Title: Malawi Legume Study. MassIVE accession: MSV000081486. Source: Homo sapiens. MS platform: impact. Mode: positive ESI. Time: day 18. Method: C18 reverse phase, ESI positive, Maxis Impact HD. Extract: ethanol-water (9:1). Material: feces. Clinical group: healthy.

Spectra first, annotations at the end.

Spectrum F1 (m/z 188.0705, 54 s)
'95.0858': 476
'114.0540': 936
'116.0531': 587
'118.0665': 1698 C8H8N+
'143.0726': 682
'144.0019': 397
'144.0819': 1523 C10H10N+
'145.0917': 619
'146.0610': 4365 C9H8NO+
'162.0087': 460
'163.9420': 1206
'176.0962': 381
'181.9525': 492
'188.0692': 9999 C11H10NO2+ (precursor)
Spectrum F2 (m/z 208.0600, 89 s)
'77.0384': 200
'123.0404': 200
'134.0584': 274
'142.0105': 223
'144.0420': 349
'145.9072': 274
'161.9828': 223
'162.0553': 9999 C9H8NO2+
'163.0585': 1550
'168.0061': 215
'184.0426': 282
'190.0498': 2612 C10H8NO3+
'206.0573': 223
'208.0634': 1728
Spectrum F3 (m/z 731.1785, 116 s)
'145.0287': 615 C9H5O2+
'163.0387': 1265 C9H7O3+
'164.0466': 1023
'237.0032': 297
'256.0302': 256
'359.0663': 325
'361.0765': 256
'377.0843': 9999
'378.0901': 2114
'379.0932': 760
'495.3777': 242
'551.1188': 698 C26H24NaO12+
'551.6260': 809
'567.1003': 269
Spectrum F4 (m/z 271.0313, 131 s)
'92.0497': 1396 C6H6N+ from *c1ccc(N)cc1
'108.0452': 1421 C6H6NO+
'110.0564': 208
'116.0277': 362 C3H6N3S+
'156.0111': 9999 C6H6NO2S+ from *S(=O)(=O)c1ccc(N)cc1
'157.0147': 326
'271.0321': 5053 C9H11N4O2S2+ (precursor)
Spectrum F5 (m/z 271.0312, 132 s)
'92.0492': 1120 C6H6N+ from *c1ccc(N)cc1
'108.0437': 1236 C6H6NO+
'116.0278': 337 C3H6N3S+
'156.0114': 9999 C6H6NO2S+ from *S(=O)(=O)c1ccc(N)cc1
'157.0137': 909
'158.0063': 465
'271.0316': 4892 C9H11N4O2S2+ (precursor)
Spectrum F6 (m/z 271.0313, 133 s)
'92.0496': 1081 C6H6N+ from *c1ccc(N)cc1
'108.0442': 1171 C6H6NO+
'116.0273': 471 C3H6N3S+
'156.0108': 9999 C6H6NO2S+ from *S(=O)(=O)c1ccc(N)cc1
'157.0139': 652
'158.0081': 339 C6H8NS2+
'271.0313': 4970 C9H11N4O2S2+ (precursor)
Spectrum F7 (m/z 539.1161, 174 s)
'135.0411': 523 C6H8NaO2+
'163.0392': 5375 C9H7O3+
'164.0404': 774
'185.0224': 763
'215.0527': 492 C7H12NaO6+
'237.0009': 732 C8H6NaO7+
'239.0143': 492
'317.9880': 513
'332.8104': 492
'377.0840': 2447
'378.0884': 638
'427.6933': 377
'536.0789': 387
'539.1173': 9999 C25H24NaO12+ (precursor)
Spectrum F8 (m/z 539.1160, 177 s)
'135.0427': 373 C6H8NaO2+
'163.0382': 5366 C9H7O3+
'164.0419': 871
'179.0345': 249 C9H7O4+
'237.0108': 290 C3H9O12+
'255.0098': 379
'273.0249': 486 C10H9O9+
'319.0816': 267
'359.0729': 759 C16H16NaO8+
'361.0599': 261
'377.0825': 1795 C16H18NaO9+
'378.0785': 385
'521.1067': 362 C25H22NaO11+
'539.1179': 9999 C25H24NaO12+ (precursor)

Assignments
F1 (188.0705): The ion is C11H10NO2+.
F2 (208.0600): C10H10NO4+; most likely C10H9NO4 as [M+H]+. No structure assigned.
Candidates for C10H9NO4 [M+H]+, with the chance of each: 2-(6-hydroxy-2-oxo-1,3-dihydroindol-3-yl)acetic acid, O=C(O)CC1C(=O)Nc2cc(O)ccc21 (0.08); 2-(7-hydroxy-2-oxo-1,3-dihydroindol-3-yl)acetic acid, O=C(O)CC1C(=O)Nc2c(O)cccc21 (0.07); 2-(5-hydroxy-2-oxo-1,3-dihydroindol-3-yl)acetic acid, O=C(O)CC1C(=O)Nc2ccc(O)cc21 (in silico) (0.05); none of these (0.80)
F3 (731.1785): The ion is C32H36NaO18+. Class: Organooxygen compounds.
F4 (271.0313): Neutral formula C9H10N4O2S2 ([M+H]+); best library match sulfamethizole, SMILES Cc1nnc(NS(=O)(=O)c2ccc(N)cc2)s1. Class: Benzenoids > Benzene and substituted derivatives.
F5 (271.0312): [M+H]+, C9H10N4O2S2, Cc1nnc(NS(=O)(=O)c2ccc(N)cc2)s1, sulfamethizole [level 2]. (Benzene and substituted derivatives)
F6 (271.0313): [M+H]+, C9H10N4O2S2, c1(NS(=O)(=O)c2ccc(N)cc2)nnc(C)s1, sulfamethizole [level 2]. Compound class: Benzene and substituted derivatives.
F7 (539.1161): [M+Na]+ of C25H24O12: Isochlorogenic acid A, O=C(C=Cc1ccc(O)c(O)c1)OC1CC(O)(C(=O)O)CC(OC(=O)C=Cc2ccc(O)c(O)c2)C1O, or an isomer much like it.
Candidates for C25H24O12 [M+Na]+, with the chance of each: 3,4-di-O-caffeoylquinic acid, O=C(C=Cc1ccc(O)c(O)c1)OC1CC(O)(C(=O)O)CC(O)C1OC(=O)C=Cc1ccc(O)c(O)c1 (0.28); Isochlorogenic acid A, O=C(C=Cc1ccc(O)c(O)c1)OC1CC(O)(C(=O)O)CC(OC(=O)C=Cc2ccc(O)c(O)c2)C1O (0.13); O=C(C=Cc1ccc(O)c(O)c1)OC1CC(O)(C(=O)O)CC(O)C1OC(=O)C=Cc1cccc(O)c1O (0.08); Cynarin, O=C(C=Cc1ccc(O)c(O)c1)OC1CC(OC(=O)C=Cc2ccc(O)c(O)c2)(C(=O)O)CC(O)C1O (0.08); O=C(C=Cc1ccc(O)c(O)c1)OC(=O)C1(O)CC(O)C(O)C(OC(=O)C=Cc2ccc(O)c(O)c2)C1 (in silico) (0.03); none of these (0.40)
F8 (539.1160): [M+Na]+ of C25H24O12: Isochlorogenic acid A, O=C(C=Cc1ccc(O)c(O)c1)OC1CC(O)(C(=O)O)CC(OC(=O)C=Cc2ccc(O)c(O)c2)C1O, or an isomer much like it.
Candidates for C25H24O12 [M+Na]+, with the chance of each: Isochlorogenic acid A, O=C(C=Cc1ccc(O)c(O)c1)OC1CC(O)(C(=O)O)CC(OC(=O)C=Cc2ccc(O)c(O)c2)C1O (0.26); O=C(C=Cc1ccc(O)c(O)c1)OC1CC(OC(=O)C=Cc2ccc(O)c(O)c2)C(O)C(O)(C(=O)O)C1 (0.12); 1,4-Dicaffeoylquinic acid, O=C(C=Cc1ccc(O)c(O)c1)OC1C(O)CC(OC(=O)C=Cc2ccc(O)c(O)c2)(C(=O)O)CC1O (0.09); O=C(C=Cc1ccc(O)c(O)c1)OC1CCC(OC(=O)C=Cc2ccc(O)c(O)c2)(C(=O)O)C(O)C1O (0.06); O=C(C=Cc1ccc(O)c(O)c1)OC1CC(O)(C(=O)O)CC(O)C1OC(=O)C=Cc1cccc(O)c1O (0.05); none of these (0.42)
